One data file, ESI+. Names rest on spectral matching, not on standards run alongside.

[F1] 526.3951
103.0390 : 100 C4H7O3+ / 103.0753 : 3 / 119.0703 : 4 C5H11O3+ / 121.0860 : 5 C5H13O3+ / 123.0803 : 4 / 131.0703 : 16 C6H11O3+ / 133.0859 : 76 C6H13O3+ / 134.0894 : 3 / 147.0652 : 20 C6H11O4+ / 163.0966 : 6 C7H15O4+ / 175.0966 : 11 C8H15O4+ / 177.1122 : 19 C8H17O4+ / 191.0914 : 7 C8H15O5+ / 207.1228 : 15 C9H19O5+ / 209.1385 : 5 C9H21O5+ / 219.1229 : 4 / 221.1386 : 3 / 235.1177 : 11 C10H19O6+ / 239.1486 : 3 / 295.1753 : 8 C13H27O7+ / 313.1854 : 3 / 341.1808 : 24 C14H29O9+ (C12H27N lost)
Result: Likely formula C26H52O9 ([M+NH4]+, ion C26H56NO9+). Class: Carboxylic acids and derivatives. Confidence 1.00. Observed at 468 s.

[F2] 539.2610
112.0868 : 3 / 140.0820 : 4 C6H10N3O+ / 141.1022 : 16 C7H13N2O+ / 166.0975 : 4 C8H12N3O+ / 183.1241 : 21 C8H15N4O+ / 215.1181 : 6 C13H15N2O+ / 242.1290 : 6 C14H16N3O+ / 243.1130 : 5 C14H15N2O2+ / 243.1494 : 5 C15H19N2O+ / 270.1238 : 7 C15H16N3O2+ / 285.1710 : 12 / 302.1974 : 4 / 313.1667 : 6 C17H21N4O2+ / 330.1928 : 5 C17H24N5O2+ / 339.1702 : 10 C20H23N2O3+ / 346.1880 : 6 C17H24N5O3+ (C10H11NO3 lost) / 348.2033 : 26 C17H26N5O3+ (C10H9NO3 lost) / 436.2234 : 12 C25H30N3O4+ (C2H5N3O2 lost) / 478.2452 : 15 C26H32N5O4+ (CH3NO2 lost) / 495.2716 : 100 C26H35N6O4+ (CO2 lost) / 496.2747 : 25 / 539.2613 : 19 precursor
Result: Likely formula C27H34N6O6 ([M+H]+, ion C27H35N6O6+). Class: Carboxylic acids and derivatives. Confidence 0.95. Observed at 211 s.

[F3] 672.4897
103.0390 : 100 C4H7O3+ / 103.0753 : 3 / 104.0422 : 3 / 113.0596 : 2 / 119.0703 : 2 / 121.0858 : 3 / 123.0416 : 3 / 123.0805 : 4 / 131.0704 : 15 C6H11O3+ / 133.0860 : 78 C6H13O3+ / 134.0892 : 4 / 147.0653 : 18 C6H11O4+ / 163.0965 : 5 C7H15O4+ / 175.0966 : 13 C8H15O4+ / 177.1123 : 24 C8H17O4+ / 191.0914 : 8 C8H15O5+ / 207.1230 : 8 C9H19O5+ / 219.1225 : 2 / 221.1385 : 3 / 235.1178 : 8 C10H19O6+ / 473.2593 : 4 C20H41O12+ (C13H29N lost)
Result: Likely formula C33H66O12 ([M+NH4]+, ion C33H70NO12+). Class: Carboxylic acids and derivatives. Confidence 0.99. Observed at 479 s.
Ranked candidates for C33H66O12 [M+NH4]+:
- CCCCCCCCCCCCCOCCOCCOCCOCCOCCOCCOCCOCCOCCOCC(=O)O 0.34
- CCCCCCCCCCCCCOC(=O)COCCOCCOCCOCCOCCOCCOCCOCCOCCO (in silico) 0.04
- none of these 0.62

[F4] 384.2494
112.0757 : 100 C6H10NO+ / 113.0791 : 3 / 125.0710 : 13 C6H9N2O+ / 126.0746 : 2 / 142.9481 : 4 / 179.1543 : 15 C11H19N2+ / 197.1650 : 9 C11H21N2O+ (C8H13NO4 lost) / 207.1493 : 10 C12H19N2O+ (C7H15NO4 lost) / 225.1599 : 59 C12H21N2O2+ (C7H13NO3 lost) / 226.1639 : 4 / 235.1443 : 15 C13H19N2O2+ (C6H15NO3 lost) / 245.1863 : 7 C12H25N2O3+ (C7H9NO2 lost) / 253.1548 : 21 C13H21N2O3+ (C6H13NO2 lost) / 285.1211 : 11 / 287.1971 : 3 / 299.0227 : 15 / 300.0267 : 2 / 315.0177 : 6 / 331.0126 : 4 / 343.0128 : 10 / 344.0164 : 3 / 384.2499 : 8 precursor
Result: Likely formula C19H33N3O5 ([M+H]+, ion C19H34N3O5+). Class: Carboxylic acids and derivatives. Confidence 0.97. Observed at 193 s.

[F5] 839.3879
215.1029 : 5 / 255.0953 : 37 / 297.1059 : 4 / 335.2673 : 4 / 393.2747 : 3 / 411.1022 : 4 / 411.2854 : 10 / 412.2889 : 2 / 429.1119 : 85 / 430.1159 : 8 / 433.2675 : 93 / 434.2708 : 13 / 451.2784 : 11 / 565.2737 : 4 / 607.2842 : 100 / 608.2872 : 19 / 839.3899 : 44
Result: No annotation. Observed at 377 s.

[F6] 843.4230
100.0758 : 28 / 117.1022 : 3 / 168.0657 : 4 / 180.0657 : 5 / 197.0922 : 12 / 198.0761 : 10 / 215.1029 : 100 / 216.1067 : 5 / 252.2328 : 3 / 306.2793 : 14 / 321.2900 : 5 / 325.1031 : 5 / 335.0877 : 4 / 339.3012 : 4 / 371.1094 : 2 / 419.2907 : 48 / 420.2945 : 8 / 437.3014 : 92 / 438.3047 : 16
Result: Unassigned. Observed at 396 s.

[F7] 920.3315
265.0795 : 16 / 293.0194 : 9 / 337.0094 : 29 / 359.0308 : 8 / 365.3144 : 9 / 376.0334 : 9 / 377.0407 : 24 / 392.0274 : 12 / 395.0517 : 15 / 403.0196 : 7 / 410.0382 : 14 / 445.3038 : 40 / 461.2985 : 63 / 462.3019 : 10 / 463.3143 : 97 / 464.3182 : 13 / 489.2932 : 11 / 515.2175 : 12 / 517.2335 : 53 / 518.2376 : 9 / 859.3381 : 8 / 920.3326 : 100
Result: Unassigned. Observed at 418 s.

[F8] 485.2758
132.0809 : 24 C9H10N+ / 180.1382 : 3 / 201.1387 : 100 C13H17N2+ / 202.1421 : 9 / 229.1338 : 60 C14H17N2O+ / 230.1371 : 5 / 241.1548 : 22 C12H21N2O3+ / 257.1286 : 73 C15H17N2O2+ / 258.1322 : 9 / 277.1149 : 4 / 287.0988 : 3 / 305.1093 : 6 / 388.2229 : 6 C21H30N3O4+ (C5H7NO lost)
Result: Likely formula C26H36N4O5 ([M+H]+, ion C26H37N4O5+). Class: Carboxylic acids and derivatives. Confidence 0.95. Observed at 217 s.

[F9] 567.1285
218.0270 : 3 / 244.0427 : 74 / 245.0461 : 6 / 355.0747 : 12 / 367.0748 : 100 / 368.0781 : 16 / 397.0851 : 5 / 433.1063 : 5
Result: No annotation. Observed at 194 s.

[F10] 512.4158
123.0804 : 2 / 133.0860 : 100 C6H13O3+ / 134.0892 : 5 / 177.1122 : 27 C8H17O4+ / 221.1384 : 4 C10H21O5+ / 239.1491 : 5 C10H23O6+ / 283.1753 : 6 C12H27O7+ / 327.2014 : 34 C14H31O8+ (C12H27N lost) / 328.2051 : 4
Result: Likely formula C26H54O8 ([M+NH4]+, ion C26H58NO8+). Class: Organooxygen compounds. Confidence 0.96. Observed at 468 s.
Ranked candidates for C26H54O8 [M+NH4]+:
- Dodecylheptaglycol, CCCCCCCCCCCCOCCOCCOCCOCCOCCOCCOCCO 0.38
- CCCCCCCCCCC(C)OCCOCCOCCOCCOCCOCCOCCO (in silico) 0.04
- CCCCCCCC(CCCC)OCCOCCOCCOCCOCCOCCOCCO 0.04
- none of these 0.54

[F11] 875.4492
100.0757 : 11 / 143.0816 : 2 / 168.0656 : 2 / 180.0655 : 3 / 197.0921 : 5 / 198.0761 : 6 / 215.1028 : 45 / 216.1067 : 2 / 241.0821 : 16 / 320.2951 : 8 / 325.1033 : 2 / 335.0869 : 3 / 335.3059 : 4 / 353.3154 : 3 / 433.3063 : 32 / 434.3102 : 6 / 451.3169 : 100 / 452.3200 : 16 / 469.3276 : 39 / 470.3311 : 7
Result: Not annotated. Observed at 408 s.

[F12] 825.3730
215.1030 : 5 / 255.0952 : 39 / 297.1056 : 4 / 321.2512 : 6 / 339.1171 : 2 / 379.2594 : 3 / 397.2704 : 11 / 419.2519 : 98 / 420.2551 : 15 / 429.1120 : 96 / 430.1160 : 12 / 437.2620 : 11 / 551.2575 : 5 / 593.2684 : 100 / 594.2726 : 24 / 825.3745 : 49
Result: No confident match or formula. Observed at 355 s.

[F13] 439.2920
116.0707 : 3 / 126.0551 : 7 C6H8NO2+ / 132.1019 : 3 / 183.1494 : 52 C10H19N2O+ / 195.1131 : 8 C10H15N2O2+ / 211.1443 : 58 C11H19N2O2+ / 212.1475 : 5 / 213.1233 : 2 / 229.1550 : 79 C11H21N2O3+ / 230.1583 : 5 / 308.1971 : 8 C16H26N3O3+ (C6H13NO2 lost) / 326.2079 : 100 C16H28N3O4+ (C6H11NO lost) / 327.2112 : 13 / 378.1545 : 10 / 391.1632 : 3 / 393.2864 : 12 C21H37N4O3+ (CH2O2 lost) / 398.1695 : 3 / 421.2809 : 5 C22H37N4O4+ (H2O lost) / 439.2924 : 10 precursor
Result: Likely formula C22H38N4O5 ([M+H]+, ion C22H39N4O5+). Class: Polypeptides. Confidence 0.99. Observed at 218 s.
Ranked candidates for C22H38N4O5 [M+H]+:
- CC(C)CC(N)C(=O)N1CCCC1C(=O)N1CCCC1C(=O)NC(CC(C)C)C(=O)O 0.09
- CCC(C)C(N)C(=O)N1CCCC1C(=O)N1CCCC1C(=O)NC(CC(C)C)C(=O)O (in silico) 0.07
- CCC(C)C(NC(=O)C1CCCN1C(=O)C1CCCN1C(=O)C(N)CC(C)C)C(=O)O (in silico) 0.04
- CCC(C)C(N)C(=O)N1CCCC1C(=O)N1CCCC1C(=O)NC(C(=O)O)C(C)CC (in silico) 0.04
- none of these 0.76

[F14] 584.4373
103.0390 : 100 C4H7O3+ / 103.0754 : 4 C5H11O2+ / 119.0702 : 2 / 121.0860 : 4 / 131.0704 : 19 C6H11O3+ / 133.0860 : 75 C6H13O3+ / 147.0653 : 19 C6H11O4+ / 163.0965 : 8 C7H15O4+ / 175.0966 : 12 C8H15O4+ / 177.1122 : 24 C8H17O4+ / 191.0914 : 8 C8H15O5+ / 207.1229 : 9 C9H19O5+ / 209.1384 : 2 / 219.1227 : 3 / 221.1387 : 4 / 235.1178 : 10 C10H19O6+ / 251.1496 : 3 / 253.1653 : 2 / 279.1444 : 2 / 283.1752 : 3 / 339.2017 : 4 C15H31O8+ / 385.2070 : 13 C16H33O10+ (C13H29N lost)
Result: Likely formula C29H58O10 ([M+NH4]+, ion C29H62NO10+). Class: Carboxylic acids and derivatives. Confidence 0.99. Observed at 480 s.
Ranked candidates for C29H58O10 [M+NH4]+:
- CCCCCCCCCCCCCOCCOCCOCCOCCOCCOCCOCCOCC(=O)O 0.21
- none of these 0.79

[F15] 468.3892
133.0859 : 100 / 134.0893 : 3 / 151.0965 : 2 / 177.1122 : 35 / 178.1156 : 2 / 195.1227 : 9 C8H19O5+ / 221.1382 : 2 / 239.1489 : 9 C10H23O6+ / 283.1752 : 74 C12H27O7+ (C12H27N lost) / 284.1786 : 6
Result: Likely formula C24H50O7 ([M+NH4]+, ion C24H54NO7+). Class: Organooxygen compounds. Confidence 0.96. Observed at 469 s.
Ranked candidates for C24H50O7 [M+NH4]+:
- Hexaethylene glycol monododecyl ether, CCCCCCCCCCCCOCCOCCOCCOCCOCCOCCO 0.30
- CCCCCCCCCCC(C)OCCOCCOCCOCCOCCOCCO (in silico) 0.07
- CC(C)CC(C)CC(CC(C)C)OCCOCCOCCOCCOCCOCCO 0.07
- none of these 0.56

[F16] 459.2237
118.0861 : 9 C5H12NO2+ / 130.0650 : 5 C9H8N+ / 148.0603 : 3 / 156.0810 : 11 C11H10N+ / 158.0965 : 100 C11H12N+ / 159.0998 : 9 / 168.0808 : 7 C12H10N+ / 185.1073 : 54 C12H13N2+ / 186.1107 : 4 / 196.0756 : 31 C13H10NO+ / 213.0869 : 6 C9H13N2O4+ / 213.1022 : 5 C13H13N2O+ / 229.1184 : 11 C10H17N2O4+ / 257.1133 : 22 C11H17N2O5+ / 267.0975 : 5 C12H15N2O5+ (C11H16N2O lost) / 284.1239 : 5 C12H18N3O5+ (C11H13NO lost) / 285.1082 : 29 C12H17N2O6+ (C11H14N2 lost) / 314.1501 : 13 C17H20N3O3+ (C6H11NO3 lost) / 325.1174 : 6 C18H17N2O4+ (C5H14N2O2 lost) / 342.1451 : 18 C18H20N3O4+ (C5H11NO2 lost) / 442.1978 : 6 C23H28N3O6+ (NH3 lost) / 459.2252 : 5 precursor
Result: Likely formula C23H30N4O6 ([M+H]+, ion C23H31N4O6+). Class: Carboxylic acids and derivatives. Confidence 1.00. Observed at 200 s.

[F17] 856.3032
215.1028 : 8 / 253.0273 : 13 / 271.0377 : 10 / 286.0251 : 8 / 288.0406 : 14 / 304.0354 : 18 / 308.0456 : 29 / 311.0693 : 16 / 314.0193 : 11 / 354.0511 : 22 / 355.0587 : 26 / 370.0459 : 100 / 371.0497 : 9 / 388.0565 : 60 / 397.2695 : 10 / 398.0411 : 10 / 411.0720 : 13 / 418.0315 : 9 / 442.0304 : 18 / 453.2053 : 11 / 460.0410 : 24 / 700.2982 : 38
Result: Unassigned. Observed at 356 s.

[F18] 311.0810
108.0444 : 7 C6H6NO+ / 155.0690 : 2 / 156.0115 : 34 C6H6NO2S+ (*S(=O)(=O)c1ccc(N)cc1) / 156.0769 : 31 C6H10N3O2+ (*Nc1cc(OC)nc(OC)n1) / 157.0149 : 1 / 157.0802 : 1 / 198.0763 : 1 / 218.0232 : 8 C6H8N3O4S+ (*S(=O)(=O)Nc1cc(OC)nc(OC)n1) / 230.0800 : 1 / 236.0342 : 1 / 245.1035 : 14 C12H13N4O2+ (H2O2S lost) / 246.1071 : 1 / 264.1596 : 1 / 311.0810 : 100 precursor
Result: Level 2: Sulfadimethoxine | C12H14N4O4S | [M+H]+ | COc1cc(NS(=O)(=O)c2ccc(N)cc2)nc(OC)n1. Class: Benzene and substituted derivatives. Observed at 234 s.

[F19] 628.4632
103.0390 : 100 C4H7O3+ / 103.0754 : 4 / 104.0423 : 3 / 109.1011 : 2 / 113.0596 : 2 / 119.0703 : 3 / 121.0860 : 3 / 123.0417 : 3 / 123.0805 : 3 / 131.0704 : 15 C6H11O3+ / 133.0860 : 70 C6H13O3+ / 134.0892 : 4 / 147.0652 : 18 C6H11O4+ / 163.0967 : 4 C7H15O4+ / 175.0966 : 11 C8H15O4+ / 177.1123 : 18 C8H17O4+ / 191.0917 : 5 C8H15O5+ / 207.1228 : 9 C9H19O5+ / 235.1175 : 9 C10H19O6+ / 429.2335 : 8 C18H37O11+ (C13H29N lost)
Result: Likely formula C31H62O11 ([M+NH4]+, ion C31H66NO11+). Class: Carboxylic acids and derivatives. Confidence 0.96. Observed at 480 s.
Ranked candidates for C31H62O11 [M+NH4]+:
- CCCCCCCCCCCCCOCCOCCOCCOCCOCCOCCOCCOCCOCC(=O)O 0.19
- none of these 0.81

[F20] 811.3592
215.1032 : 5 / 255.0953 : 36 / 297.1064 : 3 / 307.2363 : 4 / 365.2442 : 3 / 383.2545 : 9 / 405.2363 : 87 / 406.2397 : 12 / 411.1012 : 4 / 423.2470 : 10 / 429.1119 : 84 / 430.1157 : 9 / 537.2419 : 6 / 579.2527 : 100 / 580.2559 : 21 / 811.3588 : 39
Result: No annotation. Observed at 331 s.

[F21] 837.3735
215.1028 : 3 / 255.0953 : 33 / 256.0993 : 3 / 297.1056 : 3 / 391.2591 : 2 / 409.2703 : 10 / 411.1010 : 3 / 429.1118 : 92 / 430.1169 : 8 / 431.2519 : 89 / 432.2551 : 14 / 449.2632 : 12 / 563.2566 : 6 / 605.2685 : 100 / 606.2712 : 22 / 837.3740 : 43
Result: Not annotated. Observed at 355 s.

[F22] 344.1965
132.1019 : 5 C6H14NO2+ / 141.1022 : 11 C7H13N2O+ / 144.0808 : 5 C10H10N+ / 156.0810 : 2 / 158.0965 : 100 C11H12N+ (C8H14N2O3 lost) / 159.0999 : 6 / 168.0809 : 6 C12H10N+ (C7H16N2O3 lost) / 170.0600 : 3 / 170.0965 : 15 C12H12N+ (C7H14N2O3 lost) / 184.0757 : 10 C12H10NO+ (C7H16N2O2 lost) / 185.1073 : 14 C12H13N2+ (C7H13NO3 lost) / 187.1079 : 4 C8H15N2O3+ (C11H11N lost) / 187.1229 : 5 C12H15N2+ (C7H11NO3 lost) / 195.0764 : 8 C9H11N2O3+ (C10H15N lost) / 196.0756 : 7 C13H10NO+ (C6H16N2O2 lost) / 288.1345 : 3 / 301.1544 : 3 / 315.1697 : 2 / 327.1704 : 13 C19H23N2O3+ (NH3 lost) / 344.1969 : 5 precursor
Result: Likely formula C19H25N3O3 ([M+H]+, ion C19H26N3O3+). Class: Carboxylic acids and derivatives. Confidence 1.00. Observed at 197 s.
Ranked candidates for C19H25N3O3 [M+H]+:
- CCC(C)C(NC(=O)C1Cc2c([nH]c3ccccc23)C(C)N1)C(=O)O (in silico) 0.11
- CC(C)CC(NC(=O)C1Cc2c([nH]c3ccccc23)C(C)N1)C(=O)O (in silico) 0.03
- none of these 0.86

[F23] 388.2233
116.0707 : 6 C5H10NO2+ / 120.0808 : 39 C8H10N+ / 126.0551 : 4 C6H8NO2+ / 132.0808 : 37 C9H10N+ / 201.1386 : 100 C13H17N2+ (C8H13NO4 lost) / 202.1419 : 10 / 229.1336 : 47 C14H17N2O+ (C7H13NO3 lost) / 230.1371 : 5 / 245.1287 : 5 C14H17N2O2+ (C7H13NO2 lost) / 245.1648 : 3 / 257.1285 : 61 C15H17N2O2+ (C6H13NO2 lost) / 258.1321 : 8 / 275.1389 : 3 / 288.1340 : 3 / 291.1703 : 64 C16H23N2O3+ (C5H7NO lost) / 292.1738 : 6 / 388.2232 : 21 precursor
Result: Likely formula C21H29N3O4 ([M+H]+, ion C21H30N3O4+). Class: Carboxylic acids and derivatives. Confidence 0.87. Observed at 199 s.

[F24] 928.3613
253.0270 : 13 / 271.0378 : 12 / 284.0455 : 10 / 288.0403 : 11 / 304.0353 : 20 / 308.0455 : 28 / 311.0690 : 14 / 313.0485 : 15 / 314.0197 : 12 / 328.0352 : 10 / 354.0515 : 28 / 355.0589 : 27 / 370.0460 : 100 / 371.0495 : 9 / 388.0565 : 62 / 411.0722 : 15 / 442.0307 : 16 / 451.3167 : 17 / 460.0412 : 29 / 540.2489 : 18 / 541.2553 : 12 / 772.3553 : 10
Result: No annotation. Observed at 405 s.

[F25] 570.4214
103.0390 : 100 C4H7O3+ / 103.0754 : 4 / 104.0423 : 3 / 123.0807 : 3 / 131.0704 : 16 C6H11O3+ / 133.0860 : 69 C6H13O3+ / 134.0894 : 3 / 147.0652 : 16 C6H11O4+ / 163.0966 : 8 C7H15O4+ / 175.0965 : 11 C8H15O4+ / 177.1122 : 23 C8H17O4+ / 191.0913 : 8 C8H15O5+ / 207.1228 : 9 C9H19O5+ / 219.1232 : 4 C10H19O5+ / 221.1387 : 3 / 235.1176 : 8 C10H19O6+ / 251.1489 : 4 / 253.1655 : 2 / 279.1441 : 2 / 283.1758 : 3 / 339.2012 : 4 C15H31O8+ / 385.2069 : 13 C16H33O10+ (C12H27N lost)
Result: Likely formula C28H56O10 ([M+NH4]+, ion C28H60NO10+). Confidence 0.99. Observed at 467 s.
Ranked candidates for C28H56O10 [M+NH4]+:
- CCCCCCCCOCCOCCOCCOCCOCCOCCOCCOCC(=O)OC(C)(C)C 0.06
- CCCCCCCCCCCCOCCOCCOCCOCCOCCOCCOCCOCC(=O)O 0.06
- CCCCCCCCCCCCOC(=O)COCCOCCOCCOCCOCCOCCOCCO (in silico) 0.03
- none of these 0.85

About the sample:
Source: Chryseobacterium sp. OV705
Acquired on: Q Exactive
Study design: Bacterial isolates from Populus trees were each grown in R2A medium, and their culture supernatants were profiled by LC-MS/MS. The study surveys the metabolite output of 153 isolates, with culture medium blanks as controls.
Strain: Chryseobacterium sp. OV705
Medium: R2A
Method: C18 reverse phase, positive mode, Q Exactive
Material: culture supernatant
Extract: methanol-water (1:1)
Study: Populus trees 153 microbial isolates
